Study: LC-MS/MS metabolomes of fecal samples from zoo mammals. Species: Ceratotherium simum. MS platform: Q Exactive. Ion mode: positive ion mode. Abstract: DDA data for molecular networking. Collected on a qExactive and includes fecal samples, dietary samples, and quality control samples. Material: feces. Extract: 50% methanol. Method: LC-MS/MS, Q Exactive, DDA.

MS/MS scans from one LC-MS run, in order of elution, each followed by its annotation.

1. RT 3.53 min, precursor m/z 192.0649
105.963 (177), 107.960 (121), 128.019 (185), 146.060 (999, C9H8NO+ (loss of CH2O2)), 149.953 (55), 192.065 (361, precursor)
ID: C10H10NO3+; most likely C10H9NO3 as [M+H]+. No structure assigned. Class: Indoles and derivatives.
Ranked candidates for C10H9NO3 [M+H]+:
5-hydroxyindole-3-acetic acid, O=C(O)Cc1c[nH]c2ccc(O)cc12 (0.21)
(2-oxo-2,3-dihydro-1H-indol-3-yl)acetic acid, O=C(O)CC1C(O)=Nc2ccccc21 (0.09)
none of these (0.70)

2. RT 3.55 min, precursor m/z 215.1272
95.085 (399, C7H11+ (loss of C4H8O4)), 109.101 (334, C8H13+ (loss of C3H6O4)), 131.930 (367), 133.101 (883, C10H13+ (loss of CH6O4)), 149.940 (526), 150.965 (223), 151.112 (508, C10H15O+ (loss of CH2O2 + H2O)), 151.937 (322), 152.071 (271), 215.127 (999, precursor)
ID: C11H19O4+; most likely C11H18O4 as [M+H]+. No structure assigned.

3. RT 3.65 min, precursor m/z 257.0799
111.080 (165), 113.071 (125), 147.044 (887, C9H7O2+ (loss of C6H6O2)), 171.022 (180), 183.102 (85), 187.075 (180, C12H11O2+ (loss of C3H2O2)), 215.070 (483, C13H11O3+ (loss of C2H2O)), 229.085 (482, C14H13O3+ (loss of CO)), 239.069 (340, C15H11O3+ (loss of H2O)), 257.079 (999, precursor)
ID: The ion is C15H13O4+.

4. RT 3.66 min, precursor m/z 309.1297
83.086 (68, C6H11+), 93.070 (65, C7H9+), 107.085 (108, C8H11+), 109.065 (92, C7H9O+), 126.091 (330), 166.087 (84), 247.130 (107, C13H20NaO3+ (loss of CH2O3)), 291.121 (348, C14H20NaO5+ (loss of H2O)), 291.166 (111), 309.130 (999, precursor)
ID: C14H22NaO6+; most likely C14H22O6 as [M+Na]+. No structure assigned.

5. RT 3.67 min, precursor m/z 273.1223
84.081 (705, C5H10N+ (loss of C10H7NO3)), 162.055 (148, C9H8NO2+ (loss of C6H9NO)), 273.123 (999, precursor)
ID: Tentative composition C15H17N2O3+.
Ranked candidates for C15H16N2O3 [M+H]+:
N-(2-oxochromen-6-yl)piperidine-2-carboxamide, O=C(Nc1ccc2oc(=O)ccc2c1)C1CCCCN1 (0.07)
1-oxo-2-[(3S)-2-oxoazepan-3-yl]-3H-isoindole-4-carbaldehyde, O=Cc1cccc2c1CN(C1CCCCNC1=O)C2=O (0.04)
4-methyl-2-[(3S)-2-oxoazepan-3-yl]isoindole-1,3-dione, Cc1cccc2c1C(=O)N(C1CCCCNC1=O)C2=O (0.03)
none of these (0.86)

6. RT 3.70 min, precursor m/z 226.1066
143.919 (49), 150.091 (999, C9H12NO+ (loss of C2H4O3)), 161.930 (42), 168.102 (121, C9H14NO2+ (loss of C2H2O2)), 180.102 (98, C10H14NO2+ (loss of CH2O2)), 190.086 (83, C11H12NO2+ (loss of 2 H2O)), 208.097 (62, C11H14NO3+ (loss of H2O)), 208.133 (81)
ID: C11H16NO4+; most likely C11H15NO4 as [M+H]+. No structure assigned.

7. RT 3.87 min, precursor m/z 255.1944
95.085 (275, C7H11+ (loss of C8H16O3)), 107.049 (418, C7H7O+ (loss of C8H20O2)), 109.101 (192, C8H13+ (loss of C7H14O3)), 113.071 (240), 123.044 (999, C7H7O2+ (loss of C8H20O)), 125.096 (201, C8H13O+ (loss of C7H14O2)), 145.065 (438), 191.143 (195, C13H19O+ (loss of C2H8O2)), 219.138 (547), 237.147 (296)
ID: The ion is C15H27O3+.
Ranked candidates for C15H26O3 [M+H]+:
6-Acetoxydihydrotheaspirane, CC(=O)OC1(C)CCCC(C)(C)C12CCC(C)O2 (0.47)
CC1CC(O)C2C1CC1C(O)CC2(C)OC1(C)C (0.05)
C=C(C)C(CCC(C)C1C=CC(C)(O)CC1)OO (0.04)
none of these (0.44)

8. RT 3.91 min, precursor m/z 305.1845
95.086 (49, C7H11+), 108.081 (46, C7H10N+ (loss of C10H15NO3)), 124.076 (54, C7H10NO+ (loss of C10H15NO2)), 138.091 (177, C8H12NO+ (loss of C9H13NO2)), 166.086 (305, C9H12NO2+ (loss of C8H13NO)), 168.102 (57, C9H14NO2+ (loss of C8H11NO)), 180.102 (999, C10H14NO2+ (loss of C7H11NO)), 245.165 (204, C15H21N2O+ (loss of C2H4O2)), 249.091 (66), 287.106 (52)
ID: The ion is C17H25N2O3+.

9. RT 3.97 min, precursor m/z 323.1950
108.081 (520, C7H10N+), 138.091 (74, C8H12NO+ (loss of C9H15NO3)), 150.092 (76, C9H12NO+ (loss of C8H15NO3)), 156.102 (98, C8H14NO2+ (loss of C9H13NO2)), 166.086 (152, C9H12NO2+ (loss of C8H15NO2)), 168.102 (999, C9H14NO2+ (loss of C8H13NO2)), 180.102 (428, C10H14NO2+ (loss of C7H13NO2)), 245.165 (114, C15H21N2O+ (loss of C2H6O3)), 305.181 (65)
ID: Tentative composition C17H27N2O4+.

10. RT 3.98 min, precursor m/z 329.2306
69.070 (338, C5H9+), 81.070 (490, C6H9+), 93.070 (292, C7H9+), 95.085 (352, C7H11+), 107.086 (332, C8H11+), 121.101 (386, C9H13+), 125.096 (999, C8H13O+), 133.101 (261, C10H13+ (loss of C8H20O5)), 147.117 (259, C11H15+ (loss of C7H18O5)), 275.200 (639, C18H27O2+ (loss of 3 H2O))
ID: The ion is C18H33O5+.

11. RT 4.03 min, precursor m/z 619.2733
166.086 (583, C9H12NO2+), 259.108 (202, C14H15N2O3+), 285.123 (999, C16H17N2O3+), 311.103 (218, C17H15N2O4+), 436.186 (354, C24H26N3O5+ (loss of C9H13NO3)), 448.187 (257, C25H26N3O5+ (loss of C8H13NO3)), 450.202 (764, C25H28N3O5+ (loss of C8H11NO3)), 451.210 (132, C25H29N3O5+•), 462.164 (246), 476.182 (534, C26H26N3O6+ (loss of C7H13NO2))
ID: C33H39N4O8+; most likely C33H38N4O8 as [M+H]+. No structure assigned. Class: Tetrapyrroles and derivatives.

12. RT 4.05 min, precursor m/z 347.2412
69.070 (172, C5H9+), 81.070 (326, C6H9+), 95.049 (188, C6H7O+), 107.085 (234, C8H11+), 121.101 (246, C9H13+), 125.096 (999, C8H13O+), 147.117 (197, C11H15+), 237.148 (365), 275.200 (613, C18H27O2+ (loss of H8O4)), 293.211 (460, C18H29O3+ (loss of 3 H2O))
ID: C18H35O6+; most likely C18H34O6 as [M+H]+. No structure assigned.

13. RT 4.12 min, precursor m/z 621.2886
140.071 (696, C7H10NO2+), 148.076 (630, C9H10NO+), 166.086 (576, C9H12NO2+), 297.122 (352, C17H17N2O3+), 311.138 (999, C18H19N2O3+), 313.154 (887, C18H21N2O3+), 337.118 (790, C19H17N2O4+), 339.133 (691, C19H19N2O4+), 452.218 (674, C25H30N3O5+ (loss of C8H11NO3)), 462.202 (525, C26H28N3O5+ (loss of C7H13NO3))
ID: C33H41N4O8+; most likely C33H40N4O8 as [M+H]+. No structure assigned. Class: Tetrapyrroles and derivatives.

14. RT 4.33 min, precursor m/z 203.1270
69.070 (203, C5H9+ (loss of C5H10O4)), 81.070 (263, C6H9+ (loss of C4H10O4)), 93.070 (159, C7H9+ (loss of C3H10O4)), 97.101 (192, C7H13+ (loss of C3H6O4)), 121.101 (729, C9H13+ (loss of CH6O4)), 121.958 (194), 139.112 (999, C9H15O+ (loss of CH2O2 + H2O)), 161.029 (300), 163.018 (184), 203.127 (418, precursor)
ID: C10H19O4+; most likely C10H18O4 as [M+H]+. No structure assigned. Class: Fatty Acyls.
Ranked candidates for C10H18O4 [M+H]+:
Sebacic acid, O=C(O)CCCCCCCCC(=O)O (0.50)
none of these (0.50)

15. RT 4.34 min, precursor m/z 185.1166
69.070 (999, C5H9+ (loss of C5H8O3)), 81.070 (624, C6H9+ (loss of C4H8O3)), 84.960 (398), 93.070 (553, C7H9+ (loss of C3H8O3)), 97.065 (333, C6H9O+ (loss of C4H8O2)), 97.101 (679, C7H13+ (loss of C3H4O3)), 115.086 (324), 121.101 (961, C9H13+ (loss of CH2O2 + H2O)), 139.112 (448, C9H15O+ (loss of CH2O2)), 143.919 (326)
ID: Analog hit: Allyl hexanoate | C=CCOC(=O)CCCCC | [M+H]+ | delta +27.9949 | +CO. Likely C10H16O3, observed as [M+H]+. The scaffold is a hypothesis.

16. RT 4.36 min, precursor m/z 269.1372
109.065 (210, C7H9O+ (loss of C7H12O4)), 127.075 (367, C7H11O2+ (loss of C7H10O3)), 137.060 (142, C8H9O2+ (loss of C6H12O3)), 149.096 (168, C10H13O+ (loss of C4H8O4)), 177.091 (381, C11H13O2+ (loss of C3H8O3)), 187.112 (159, C13H15O+ (loss of CH6O4)), 195.101 (999, C11H15O3+ (loss of C3H6O2)), 209.116 (141), 251.128 (241, C14H19O4+ (loss of H2O)), 269.138 (300, precursor)
ID: The ion is C14H21O5+.

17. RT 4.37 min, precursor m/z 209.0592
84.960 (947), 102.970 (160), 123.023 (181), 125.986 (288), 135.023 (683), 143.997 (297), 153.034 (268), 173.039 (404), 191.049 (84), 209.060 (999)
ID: Unknown.

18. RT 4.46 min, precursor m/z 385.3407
69.070 (22, C5H9+), 70.065 (8, C4H8N+), 86.096 (43, C5H12N+), 95.085 (8, C7H11+), 159.117 (8, C12H15+), 240.196 (28, C14H26NO2+ (loss of C8H19NO)), 306.789 (8), 308.258 (100, C19H34NO2+ (loss of C3H11NO)), 326.269 (26, C19H36NO3+ (loss of C3H9N)), 385.341 (999, precursor)
ID: The ion is C22H45N2O3+.

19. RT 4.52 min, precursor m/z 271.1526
107.085 (93, C8H11+ (loss of C6H12O5)), 121.065 (144, C8H9O+ (loss of C6H14O4)), 123.117 (76, C9H15+ (loss of C5H8O5)), 151.112 (346, C10H15O+ (loss of C4H8O4)), 179.107 (826, C11H15O2+ (loss of C3H8O3)), 197.117 (244, C11H17O3+ (loss of C3H6O2)), 217.123 (119, C14H17O2+ (loss of 3 H2O)), 235.133 (487, C14H19O3+ (loss of 2 H2O)), 253.143 (999, C14H21O4+ (loss of H2O)), 271.152 (632, precursor)
ID: The ion is C14H23O5+.

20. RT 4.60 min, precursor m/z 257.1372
95.049 (93, C6H7O+ (loss of C7H14O4)), 121.065 (174, C8H9O+ (loss of C5H12O4)), 151.075 (543, C9H11O2+ (loss of C4H10O3)), 168.078 (999, C9H12O3+•), 180.078 (327, C10H12O3+•), 181.086 (624, C10H13O3+ (loss of C3H8O2)), 183.102 (404, C10H15O3+ (loss of C3H6O2)), 193.122 (175, C12H17O2+ (loss of CH2O2 + H2O)), 195.101 (96, C11H15O3+ (loss of C2H6O2)), 209.117 (113, C12H17O3+ (loss of CH4O2))
ID: C13H21O5+; most likely C13H20O5 as [M+H]+. No structure assigned.

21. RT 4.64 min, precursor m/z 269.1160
107.049 (42, C7H7O+ (loss of C10H10O2)), 121.065 (109, C8H9O+ (loss of C9H8O2)), 175.075 (999, C11H11O2+ (loss of C6H6O)), 183.011 (51), 187.016 (69), 227.106 (52, C15H15O2+ (loss of C2H2O)), 251.106 (544, C17H15O2+ (loss of H2O)), 269.117 (534, precursor)
ID: The ion is C17H17O3+.

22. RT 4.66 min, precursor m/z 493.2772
107.086 (46, C8H11+), 109.065 (172, C7H9O+), 109.101 (46, C8H13+), 239.180 (55, C18H23+), 249.164 (236, C19H21+), 267.174 (489, C19H23O+), 285.185 (999, C19H25O2+), 303.195 (427, C19H27O3+ (loss of C8H14O5)), 475.265 (47), 493.272 (116)
ID: The ion is C27H41O8+. Class: Steroids and steroid derivatives.

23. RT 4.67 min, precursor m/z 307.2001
122.096 (192, C8H12N+ (loss of C9H15NO3)), 126.091 (63, C7H12NO+ (loss of C10H15NO2)), 164.107 (68, C10H14NO+ (loss of C7H13NO2)), 182.117 (999, C10H16NO2+ (loss of C7H11NO)), 247.180 (215, C15H23N2O+ (loss of C2H4O2))
ID: Tentative composition C17H27N2O3+.

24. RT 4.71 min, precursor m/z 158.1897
57.070 (711, C4H9+ (loss of C6H15N)), 71.086 (383, C5H11+ (loss of C5H13N)), 85.101 (441, C6H13+ (loss of C4H11N)), 104.036 (365), 113.041 (275), 116.090 (196), 117.960 (168), 125.002 (180), 127.052 (173), 158.190 (999, precursor)
ID: The ion is C10H24N+. Class: Organonitrogen compounds.

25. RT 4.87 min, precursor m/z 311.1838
69.070 (169, C5H9+), 95.085 (202, C7H11+), 107.086 (308, C8H11+), 109.101 (142, C8H13+), 113.060 (241, C6H9O2+ (loss of C11H18O3)), 135.117 (999, C10H15+ (loss of C7H12O5)), 153.127 (334, C10H17O+ (loss of C7H10O4)), 265.180 (159, C16H25O3+ (loss of CH2O2)), 275.200 (210), 311.184 (191, precursor)
ID: The ion is C17H27O5+.

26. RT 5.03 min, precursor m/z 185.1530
69.070 (492), 83.085 (541, C6H11+ (loss of C5H10O2)), 93.070 (257, C7H9+ (loss of C4H12O2)), 97.065 (212, C6H9O+ (loss of C5H12O)), 107.085 (254, C8H11+ (loss of C3H10O2)), 109.101 (178, C8H13+ (loss of C3H8O2)), 111.080 (226, C7H11O+ (loss of C4H10O)), 121.101 (222, C9H13+ (loss of C2H8O2)), 149.132 (999, C11H17+ (loss of 2 H2O)), 167.143 (424, C11H19O+ (loss of H2O))
ID: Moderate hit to delta-Undecalactone, CCCCCCC1CCCC(=O)O1; C11H20O2 as [M+H]+. The formula is firmer than the structure. Ambiguous: gamma-Undecalactone (CCCCCCCC1CCC(=O)O1) fits too. Class: Organoheterocyclic compounds > Lactones.

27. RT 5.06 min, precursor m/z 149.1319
57.034 (129), 75.044 (135), 81.070 (178, C6H9+ (loss of C5H8)), 84.015 (265), 93.020 (133), 93.070 (441, C7H9+ (loss of C4H8)), 107.085 (451, C8H11+ (loss of C3H6)), 107.960 (119), 121.101 (274, C9H13+ (loss of C2H4)), 149.132 (999, precursor)
ID: The ion is C11H17+. May be an in-source fragment.

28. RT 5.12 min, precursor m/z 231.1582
69.070 (163, C5H9+ (loss of C7H14O4)), 81.070 (182, C6H9+ (loss of C6H14O4)), 83.086 (248, C6H11+ (loss of C6H12O4)), 93.070 (139, C7H9+ (loss of C5H14O4)), 97.065 (145, C6H9O+ (loss of C6H14O3)), 111.080 (145, C7H11O+ (loss of C5H12O3)), 149.132 (999, C11H17+ (loss of CH6O4)), 159.117 (168, C12H15+ (loss of H8O4)), 167.143 (428, C11H19O+ (loss of CH2O2 + H2O)), 231.159 (276, precursor)
ID: C12H23O4+; most likely C12H22O4 as [M+H]+. No structure assigned. Class: Fatty Acyls.
Ranked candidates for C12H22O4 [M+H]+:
Dodecanedioic acid, O=C(O)CCCCCCCCCCC(=O)O (0.40)
none of these (0.60)

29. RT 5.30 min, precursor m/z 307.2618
69.070 (239, C5H9+), 81.070 (869, C6H9+), 95.086 (999, C7H11+), 107.085 (313, C8H11+), 109.101 (832, C8H13+ (loss of C12H22O2)), 121.028 (801), 121.101 (327, C9H13+ (loss of C11H22O2)), 123.117 (710, C9H15+ (loss of C11H20O2)), 137.132 (860, C10H17+ (loss of C10H18O2)), 149.133 (456, C11H17+ (loss of C9H18O2))
ID: The ion is C20H35O2+. Class: Fatty Acyls.

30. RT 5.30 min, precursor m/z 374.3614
69.070 (77, C5H9+), 81.070 (106, C6H9+), 95.085 (141, C7H11+), 97.101 (126, C7H13+), 109.101 (155, C8H13+), 123.117 (73, C9H15+), 320.331 (229, C22H42N+ (loss of 3 H2O)), 338.341 (999, C22H44NO+ (loss of 2 H2O)), 356.352 (979, C22H46NO2+ (loss of H2O)), 374.363 (315, precursor)
ID: C22H48NO3+; most likely C22H47NO3 as [M+H]+. No structure assigned.

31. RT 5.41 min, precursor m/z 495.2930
85.065 (72, C5H9O+), 113.060 (100, C6H9O2+), 133.101 (999, C10H13+), 143.071 (47, C7H11O3+), 289.180 (45, C18H25O3+), 299.164 (113), 317.175 (56, C19H25O4+ (loss of C8H18O4)), 335.184 (475, C19H27O5+ (loss of C8H16O3)), 441.260 (41), 477.281 (67)
ID: The ion is C27H43O8+.

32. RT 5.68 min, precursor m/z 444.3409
70.065 (213, C4H8N+), 115.087 (999, C5H11N2O+), 116.070 (400, C5H10NO2+), 127.087 (55, C6H11N2O+), 133.097 (390, C5H13N2O2+), 172.108 (145, C7H14N3O2+), 251.180 (40), 252.183 (42), 269.190 (148), 270.194 (44)
ID: C23H46N3O5+; most likely C23H45N3O5 as [M+H]+. No structure assigned. Class: Carboxylic acids and derivatives.
Ranked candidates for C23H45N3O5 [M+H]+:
CCCCCCCCCCCCCC(O)CC(=O)NCC(=O)NC(CCCN)C(=O)O (in silico) (0.21)
none of these (0.79)

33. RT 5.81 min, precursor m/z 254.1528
105.070 (999, C8H9+ (loss of C9H11NO)), 122.096 (865, C8H12N+ (loss of C9H8O)), 254.154 (203, precursor)
ID: C17H20NO+; most likely C17H19NO as [M+H]+. No structure assigned. Class: Fatty Acyls.

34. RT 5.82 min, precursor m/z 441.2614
99.044 (252, C5H7O2+), 101.060 (76, C5H9O2+), 127.039 (156, C6H7O3+), 135.118 (68), 267.174 (999, C19H23O+ (loss of C8H14O4)), 297.221 (107, C21H29O+ (loss of C6H8O4)), 377.250 (149), 395.256 (259), 423.253 (214, C27H35O4+ (loss of H2O)), 441.265 (397, precursor)
ID: The ion is C27H37O5+.

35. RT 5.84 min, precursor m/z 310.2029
57.070 (154, C4H9+), 71.086 (98, C5H11+), 113.071 (42), 142.017 (311, C2H8NO4S+ (loss of C12H24)), 212.237 (167, C14H30N+ (loss of H2O4S)), 230.248 (999, C14H32NO+ (loss of SO3)), 310.204 (995, precursor)
ID: C14H32NO4S+; most likely C14H31NO4S as [M+H]+. No structure assigned. Class: Organic sulfuric acids and derivatives.

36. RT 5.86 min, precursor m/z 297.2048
81.070 (170, C6H9+), 83.049 (425, C5H7O+), 95.085 (332, C7H11+), 113.071 (188), 139.075 (999, C8H11O2+ (loss of C9H18O2)), 201.072 (733), 223.205 (965, C15H27O+ (loss of C2H2O3)), 234.040 (241), 251.200 (723, C16H27O2+ (loss of CH2O2)), 279.195 (783, C17H27O3+ (loss of H2O))
ID: The ion is C17H29O4+.

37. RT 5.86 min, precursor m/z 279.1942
81.070 (320, C6H9+ (loss of C11H18O3)), 83.049 (507, C5H7O+ (loss of C12H20O2)), 95.086 (407, C7H11+ (loss of C10H16O3)), 109.065 (427, C7H9O+ (loss of C10H18O2)), 111.080 (228, C7H11O+ (loss of C10H16O2)), 139.075 (508, C8H11O2+ (loss of C9H16O)), 149.023 (255), 223.205 (999, C15H27O+ (loss of C2O2)), 251.201 (369, C16H27O2+ (loss of CO)), 279.195 (521, precursor)
ID: The ion is C17H27O3+.

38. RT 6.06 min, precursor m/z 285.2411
57.034 (345, C3H5O+), 57.070 (999, C4H9+), 69.070 (375, C5H9+), 71.086 (981, C5H11+), 81.070 (371, C6H9+), 85.101 (577, C6H13+), 95.085 (687, C7H11+ (loss of C10H22O3)), 109.101 (305, C8H13+ (loss of C9H20O3)), 221.041 (452), 285.243 (519, precursor)
ID: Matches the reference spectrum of MG 14:0: C17H34O4, ion [M+H-H2O]+. Class: monoacylglycerol.
